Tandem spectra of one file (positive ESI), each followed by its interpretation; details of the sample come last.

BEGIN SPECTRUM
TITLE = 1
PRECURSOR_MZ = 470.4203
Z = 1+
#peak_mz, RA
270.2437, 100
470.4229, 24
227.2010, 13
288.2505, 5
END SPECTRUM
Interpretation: C28H56NO4+; most likely C28H55NO4 as [M+H]+. No structure assigned. Likely class: Fatty Acyls. Estimated probability 1.00. Eluted at 4.7 min.
Candidates for C28H55NO4 [M+H]+, with the chance of each: 2-[dodecanoyl(2-hydroxyethyl)amino]ethyl dodecanoate, CCCCCCCCCCCC(=O)OCCN(CCO)C(=O)CCCCCCCCCCC (0.43); 2-(2-dodecanoyloxyethylamino)ethyl dodecanoate, CCCCCCCCCCCC(=O)OCCNCCOC(=O)CCCCCCCCCCC (0.08); not listed (0.49)
Assigned peaks: 227.2010 = C14H27O2+; 270.2437 = C16H32NO2+; 470.4229 = C28H56NO4+ precursor

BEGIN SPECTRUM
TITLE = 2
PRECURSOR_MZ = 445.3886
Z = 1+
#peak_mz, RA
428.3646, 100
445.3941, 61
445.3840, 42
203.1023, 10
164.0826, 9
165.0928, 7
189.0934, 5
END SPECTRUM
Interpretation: Tentative composition C27H49N4O+. Estimated probability 0.66. Eluted at 4.3 min.
Assigned peaks: 164.0826 = C8H10N3O+; 428.3646 = C27H46N3O+ (NH3 lost); 445.3941 = C27H49N4O+ precursor

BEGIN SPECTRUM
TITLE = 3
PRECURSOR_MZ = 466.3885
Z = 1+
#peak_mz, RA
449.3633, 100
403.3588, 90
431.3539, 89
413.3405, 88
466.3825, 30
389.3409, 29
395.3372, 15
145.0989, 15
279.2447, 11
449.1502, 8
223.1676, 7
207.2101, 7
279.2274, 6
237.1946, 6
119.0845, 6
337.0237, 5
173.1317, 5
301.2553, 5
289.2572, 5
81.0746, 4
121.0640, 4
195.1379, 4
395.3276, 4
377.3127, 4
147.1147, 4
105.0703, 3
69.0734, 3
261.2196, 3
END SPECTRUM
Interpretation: The ion is C28H52NO4+. Estimated probability 1.00. Eluted at 2.2 min.
Assigned peaks: 121.0640 = C8H9O+; 173.1317 = C13H17+; 195.1379 = C12H19O2+; 207.2101 = C15H27+; 389.3409 = C26H45O2+ (C2H7NO2 lost); 403.3588 = C27H47O2+ (CH5NO2 lost); 413.3405 = C28H45O2+ (2 H2O + NH3 lost); 431.3539 = C28H47O3+ (H2O + NH3 lost); 449.3633 = C28H49O4+ (NH3 lost)

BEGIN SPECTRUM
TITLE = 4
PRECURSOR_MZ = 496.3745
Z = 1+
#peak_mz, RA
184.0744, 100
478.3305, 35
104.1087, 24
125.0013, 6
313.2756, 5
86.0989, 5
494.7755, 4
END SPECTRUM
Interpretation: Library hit: 1-O-hexadecyl-2-C-methyl-3-phosphatidylcholine; C25H54NO6P; [M+H]+; CCCCCCCCCCCCCCCCOCC(C)(O)COP(=O)([O-])OCC[N+](C)(C)C. Branching and double-bond position are not determined by this spectrum. Compound class: Lipids and lipid-like molecules > Glycerophospholipids. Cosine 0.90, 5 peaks. Eluted at 1.7 min.
Assigned peaks: 184.0744 = C5H15NO4P+; 313.2756 = C19H37O3+

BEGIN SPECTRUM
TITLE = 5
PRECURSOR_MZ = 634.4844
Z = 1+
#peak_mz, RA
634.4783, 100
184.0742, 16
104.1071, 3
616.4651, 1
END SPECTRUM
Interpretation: C34H69NO7P+; most likely C34H68NO7P as [M+H]+. No structure assigned. Likely class: Glycerophospholipids. Estimated probability 1.00. Eluted at 5.1 min.
Assigned peaks: 104.1071 = C5H14NO+; 184.0742 = C5H15NO4P+; 634.4783 = C34H69NO7P+ precursor

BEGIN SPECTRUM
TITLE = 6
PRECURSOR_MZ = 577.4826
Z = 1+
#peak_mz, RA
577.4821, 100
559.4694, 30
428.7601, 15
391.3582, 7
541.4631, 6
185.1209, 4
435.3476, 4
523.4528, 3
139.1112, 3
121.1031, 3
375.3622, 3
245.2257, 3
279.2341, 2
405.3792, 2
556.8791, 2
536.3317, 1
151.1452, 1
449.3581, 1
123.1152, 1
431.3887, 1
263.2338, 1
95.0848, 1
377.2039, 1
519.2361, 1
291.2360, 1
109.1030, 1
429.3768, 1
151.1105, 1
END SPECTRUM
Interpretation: The ion is C36H65O5+. Estimated probability 0.91. Eluted at 2.3 min.
Assigned peaks: 95.0848 = C7H11+; 139.1112 = C9H15O+; 245.2257 = C18H29+; 375.3622 = C26H47O+; 391.3582 = C26H47O2+; 431.3887 = C29H51O2+; 435.3476 = C27H47O4+; 523.4528 = C36H59O2+ (3 H2O lost); 541.4631 = C36H61O3+ (2 H2O lost); 559.4694 = C36H63O4+ (H2O lost); 577.4821 = C36H65O5+ precursor

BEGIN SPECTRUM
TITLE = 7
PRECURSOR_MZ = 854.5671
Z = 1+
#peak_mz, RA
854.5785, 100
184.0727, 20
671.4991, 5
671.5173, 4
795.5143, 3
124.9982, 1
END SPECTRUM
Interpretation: [M+H]+ of PC 42:10, C50H80NO8P (rule-based lipid annotation). Eluted at 6.0 min.
Assigned peaks: 184.0727 = C5H15NO4P+; 854.5785 = C50H81NO8P+ precursor

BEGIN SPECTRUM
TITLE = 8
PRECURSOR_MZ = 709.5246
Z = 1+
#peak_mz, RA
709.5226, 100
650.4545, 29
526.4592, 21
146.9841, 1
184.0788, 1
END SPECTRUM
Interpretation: Lipid SM 33:2;O2 (C38H75N2O6P, [M+Na]+); chains and positions are not fixed. Estimated probability 1.00. Eluted at 5.0 min.
Assigned peaks: 526.4592 = C33H61NNaO2+; 650.4545 = C35H66NNaO6P+ (C3H9N lost); 709.5226 = C38H75N2NaO6P+ precursor

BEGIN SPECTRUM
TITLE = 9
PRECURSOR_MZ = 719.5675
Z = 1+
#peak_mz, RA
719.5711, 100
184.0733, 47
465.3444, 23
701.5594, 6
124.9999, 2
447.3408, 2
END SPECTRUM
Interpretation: C39H80N2O7P+; most likely C39H79N2O7P as [M+H]+. No structure assigned. Estimated probability 0.92. Eluted at 4.8 min.
Assigned peaks: 184.0733 = C5H15NO4P+; 465.3444 = C23H50N2O5P+; 701.5594 = C39H78N2O6P+ (H2O lost); 719.5711 = C39H80N2O7P+ precursor

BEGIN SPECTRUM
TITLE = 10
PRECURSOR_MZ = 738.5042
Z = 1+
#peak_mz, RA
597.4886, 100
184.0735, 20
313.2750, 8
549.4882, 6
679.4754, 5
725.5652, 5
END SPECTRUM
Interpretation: The ion is C41H73NO8P+. Likely class: Glycerophospholipids. Estimated probability 0.99. Eluted at 6.0 min.
Assigned peaks: 184.0735 = C5H15NO4P+; 313.2750 = C19H37O3+; 549.4882 = C35H65O4+; 597.4886 = C39H65O4+

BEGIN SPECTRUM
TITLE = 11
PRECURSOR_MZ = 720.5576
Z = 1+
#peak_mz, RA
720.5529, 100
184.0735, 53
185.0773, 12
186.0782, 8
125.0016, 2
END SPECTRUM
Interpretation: Lipid PC 31:0 (C39H78NO8P, [M+H]+); chains and positions are not fixed. Estimated probability 0.96. Eluted at 6.1 min.
Assigned peaks: 184.0735 = C5H15NO4P+; 720.5529 = C39H79NO8P+ precursor

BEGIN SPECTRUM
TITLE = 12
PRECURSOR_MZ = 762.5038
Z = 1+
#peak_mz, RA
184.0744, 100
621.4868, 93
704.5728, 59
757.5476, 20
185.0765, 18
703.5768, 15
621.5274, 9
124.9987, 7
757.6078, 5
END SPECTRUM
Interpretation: Level 4: C43H73NO8P+. Eluted at 5.7 min.
Assigned peaks: 621.5274 = C42H69O3+

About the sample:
Source: Homo sapiens
Run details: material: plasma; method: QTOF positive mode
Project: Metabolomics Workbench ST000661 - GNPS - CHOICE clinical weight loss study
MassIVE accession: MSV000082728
